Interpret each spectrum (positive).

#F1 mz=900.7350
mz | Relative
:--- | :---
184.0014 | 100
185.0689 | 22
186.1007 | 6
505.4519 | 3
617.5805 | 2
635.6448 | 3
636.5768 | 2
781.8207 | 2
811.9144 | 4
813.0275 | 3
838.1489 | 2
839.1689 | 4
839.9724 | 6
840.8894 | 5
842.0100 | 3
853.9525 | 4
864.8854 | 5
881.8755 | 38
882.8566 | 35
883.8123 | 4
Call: Not annotated. Elutes at 1507 s.

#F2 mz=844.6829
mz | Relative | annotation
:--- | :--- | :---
95.0856 | 2 | 
97.1012 | 2 | 
109.1015 | 3 | 
123.1171 | 2 | 
184.0741 | 100 | C5H15NO4P+
185.0774 | 3 | 
703.6628 | 16 | C46H87O4+
826.8264 | 3 | 
Call: Formula only (level 4): ion C48H95NO8P+; adduct uncertain. Elutes at 1540 s.

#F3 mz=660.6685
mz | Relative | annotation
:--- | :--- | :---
252.2698 | 13 | C17H34N+
264.2697 | 100 | C18H34N+
280.3012 | 2 | 
282.2804 | 21 | C18H36NO+
292.3012 | 16 | C20H38N+
310.3119 | 3 | 
396.4216 | 3 | 
Call: Lipid: Cer 18:1;O2/26:0 (C44H87NO3, [M+H-H2O]+). Elutes at 1570 s.

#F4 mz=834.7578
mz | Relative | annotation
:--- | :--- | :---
521.4889 | 3 | 
523.5679 | 7 | 
535.4744 | 40 | C34H63O4+
537.5095 | 23 | 
547.5207 | 9 | 
549.4799 | 60 | C34H63NO4+•
551.5272 | 3 | 
561.4969 | 49 | 
562.8538 | 7 | 
563.5319 | 100 | 
575.4991 | 25 | 
577.5111 | 22 | C36H67NO4+•
589.5123 | 11 | C37H67NO4+•
591.5404 | 3 | 
799.7629 | 3 | 
816.8140 | 9 | 
817.7314 | 13 | C52H97O6+ (NH3 lost)
Call: Ion formula C52H100NO6+; adduct and structure open. Estimated probability 1.00. Elutes at 1657 s.

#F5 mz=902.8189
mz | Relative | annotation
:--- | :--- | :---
575.5327 | 7 | 
577.6697 | 17 | C41H85+
601.5330 | 14 | 
603.5617 | 100 | 
605.5474 | 12 | 
629.6930 | 15 | 
631.6227 | 8 | 
867.8945 | 3 | 
885.7311 | 26 | 
Call: Ion formula C57H108NO6+; adduct and structure open. Class: Glycerolipids. Estimated probability 0.94. Elutes at 1697 s.

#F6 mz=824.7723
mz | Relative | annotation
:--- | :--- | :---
523.4732 | 10 | C33H63O4+
551.4917 | 100 | 
579.5795 | 13 | 
764.8149 | 3 | 
788.5644 | 2 | 
805.9140 | 4 | 
806.7678 | 21 | C51H100NO5+ (H2O lost)
807.6102 | 5 | 
Call: Ion formula C51H102NO6+; adduct and structure open. Class: Glycerolipids. Estimated probability 0.98. Elutes at 1703 s.

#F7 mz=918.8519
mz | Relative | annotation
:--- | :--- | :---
95.0857 | 32 | C7H11+
97.1014 | 20 | C7H13+
109.1015 | 25 | C8H13+
111.1171 | 12 | C8H15+
121.1015 | 15 | C9H13+
123.1172 | 15 | C9H15+
135.1172 | 17 | C10H15+
137.1330 | 8 | C10H17+
149.1329 | 10 | C11H17+
265.2535 | 20 | C18H33O+
279.2684 | 8 | C19H35O+
563.5052 | 9 | C36H67O4+
577.5201 | 24 | C37H69O4+
591.5362 | 48 | C38H71O4+
603.5358 | 16 | C39H71O4+
605.5518 | 47 | C39H73O4+
617.5518 | 34 | C40H73O4+
619.5676 | 100 | C40H75O4+
631.5677 | 29 | C41H75O4+
633.5828 | 13 | C41H77O4+
645.5834 | 40 | C42H77O4+
647.5983 | 7 | C42H79O4+
Call: Level 3: TG 55:2 | C58H108O6 | [M+NH4]+. Elutes at 1729 s.

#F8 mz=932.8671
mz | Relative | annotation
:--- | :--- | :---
95.0858 | 31 | C7H11+
97.1015 | 19 | C7H13+
109.1016 | 23 | C8H13+
111.1173 | 10 | C8H15+
121.1016 | 10 | C9H13+
123.1173 | 15 | C9H15+
135.1174 | 10 | C10H15+
137.1330 | 7 | C10H17+
149.1330 | 7 | C11H17+
239.2379 | 10 | C16H31O+
265.2537 | 19 | C18H33O+
293.2851 | 12 | C20H37O+
321.3164 | 11 | C22H41O+
549.4896 | 26 | C35H65O4+
577.5212 | 54 | C37H69O4+
603.5363 | 9 | C39H71O4+
605.5526 | 69 | C39H73O4+
631.5681 | 37 | C41H75O4+
633.5840 | 100 | C41H77O4+
659.5996 | 68 | C43H79O4+
661.6156 | 16 | C43H81O4+
687.6325 | 11 | C45H83O4+
Call: [M+NH4]+ of TG 56:2, C59H110O6 (rule-based lipid annotation). Elutes at 1740 s.

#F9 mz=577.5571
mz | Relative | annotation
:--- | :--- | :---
93.0702 | 11 | C7H9+
95.0858 | 87 | C7H11+
97.1014 | 100 | C7H13+
99.1171 | 13 | C7H15+
107.0859 | 11 | C8H11+
109.1015 | 74 | C8H13+
111.1172 | 58 | C8H15+
121.1014 | 35 | C9H13+
123.0806 | 9 | C8H11O+
123.1172 | 52 | C9H15+
125.1329 | 23 | C9H17+
135.1172 | 40 | C10H15+
137.1329 | 24 | C10H17+
149.1330 | 26 | C11H17+
151.1488 | 16 | C11H19+
163.1488 | 12 | C12H19+
165.1647 | 12 | C12H21+
177.1634 | 9 | C13H21+
239.2378 | 15 | C16H31O+
247.2426 | 16 | C18H31+
265.2534 | 34 | C18H33O+
559.5447 | 12 | C38H71O2+ (H2O lost)
Call: The ion is best explained as C38H73O3+. Elutes at 1750 s.

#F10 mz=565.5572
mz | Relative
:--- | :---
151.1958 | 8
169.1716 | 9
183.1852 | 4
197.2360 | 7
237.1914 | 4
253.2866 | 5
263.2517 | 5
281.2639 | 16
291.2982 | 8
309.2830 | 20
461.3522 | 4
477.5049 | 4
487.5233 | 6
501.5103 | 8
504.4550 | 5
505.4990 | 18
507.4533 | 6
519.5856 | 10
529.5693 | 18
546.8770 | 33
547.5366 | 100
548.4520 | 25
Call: Unknown. Elutes at 1771 s.

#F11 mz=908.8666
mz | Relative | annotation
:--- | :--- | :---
95.0858 | 18 | C7H11+
97.1015 | 10 | C7H13+
109.1015 | 16 | C8H13+
111.1171 | 8 | C8H15+
123.1172 | 10 | C9H15+
125.1329 | 3 | 
137.1329 | 6 | C10H17+
151.1485 | 3 | 
211.2068 | 4 | C14H27O+
239.2384 | 10 | C16H31O+
267.2699 | 8 | C18H35O+
313.2766 | 2 | 
341.3051 | 3 | 
495.4424 | 2 | 
523.4736 | 20 | C33H63O4+
551.5052 | 20 | C35H67O4+
579.5366 | 35 | C37H71O4+
607.5679 | 100 | C39H75O4+
635.5993 | 77 | C41H79O4+
663.6317 | 21 | C43H83O4+
Call: triacylglycerol; TG 54:0; C57H110O6; [M+NH4]+. Elutes at 1774 s.

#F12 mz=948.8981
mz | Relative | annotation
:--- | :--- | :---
95.0859 | 11 | C7H11+
109.1016 | 11 | C8H13+
123.1172 | 8 | C9H15+
239.2378 | 9 | C16H31O+
537.4906 | 11 | C34H65O4+
549.4890 | 21 | C35H65O4+
551.5080 | 11 | C35H67O4+
563.5054 | 51 | C36H67O4+
565.5210 | 15 | C36H69O4+
577.5224 | 27 | C37H69O4+
591.5367 | 21 | C38H71O4+
605.5497 | 8 | C39H73O4+
619.5688 | 11 | C40H75O4+
635.5974 | 8 | C41H79O4+
647.5997 | 22 | C42H79O4+
649.6150 | 63 | C42H81O4+
661.6162 | 31 | C43H81O4+
663.6322 | 29 | C43H83O4+
675.6312 | 100 | C44H83O4+
677.6450 | 21 | C44H85O4+
689.6458 | 29 | C45H85O4+
703.6608 | 12 | C46H87O4+
Call: Lipid: TG 57:1 (C60H114O6, [M+NH4]+). Only the total of carbons and double bonds is known. Elutes at 1785 s.

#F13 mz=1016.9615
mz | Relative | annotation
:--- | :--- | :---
95.0860 | 9 | C7H11+
97.1016 | 6 | C7H13+
109.1016 | 6 | C8H13+
123.1173 | 5 | C9H15+
239.2383 | 6 | C16H31O+
265.2540 | 9 | C18H33O+
405.4104 | 6 | C28H53O+
433.4437 | 5 | C30H57O+
521.4595 | 4 | 
549.4905 | 32 | 
577.5217 | 58 | C37H69O4+
603.5371 | 10 | C39H71O4+
605.5533 | 29 | C39H73O4+
631.5694 | 4 | C41H75O4+
633.5826 | 6 | C41H77O4+
687.6296 | 5 | C45H83O4+
689.6470 | 13 | C45H85O4+
715.6632 | 22 | C47H87O4+
717.6788 | 100 | C47H89O4+
743.6945 | 67 | C49H91O4+
745.7104 | 24 | C49H93O4+
771.7261 | 12 | C51H95O4+
Call: triacylglycerol; TG 62:2; C65H122O6; [M+NH4]+. Elutes at 1820 s.

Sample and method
Species: Homo sapiens
Mass spectrometer: LTQ Orbitrap Velos
Study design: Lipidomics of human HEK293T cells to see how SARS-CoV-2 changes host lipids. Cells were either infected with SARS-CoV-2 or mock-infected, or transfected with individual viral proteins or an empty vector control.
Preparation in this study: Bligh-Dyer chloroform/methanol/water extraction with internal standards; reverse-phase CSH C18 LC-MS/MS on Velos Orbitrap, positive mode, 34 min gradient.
Run details: material: cells; treatment: mock infection; strain: HEK293T-ACE2; time: 24 h
Study: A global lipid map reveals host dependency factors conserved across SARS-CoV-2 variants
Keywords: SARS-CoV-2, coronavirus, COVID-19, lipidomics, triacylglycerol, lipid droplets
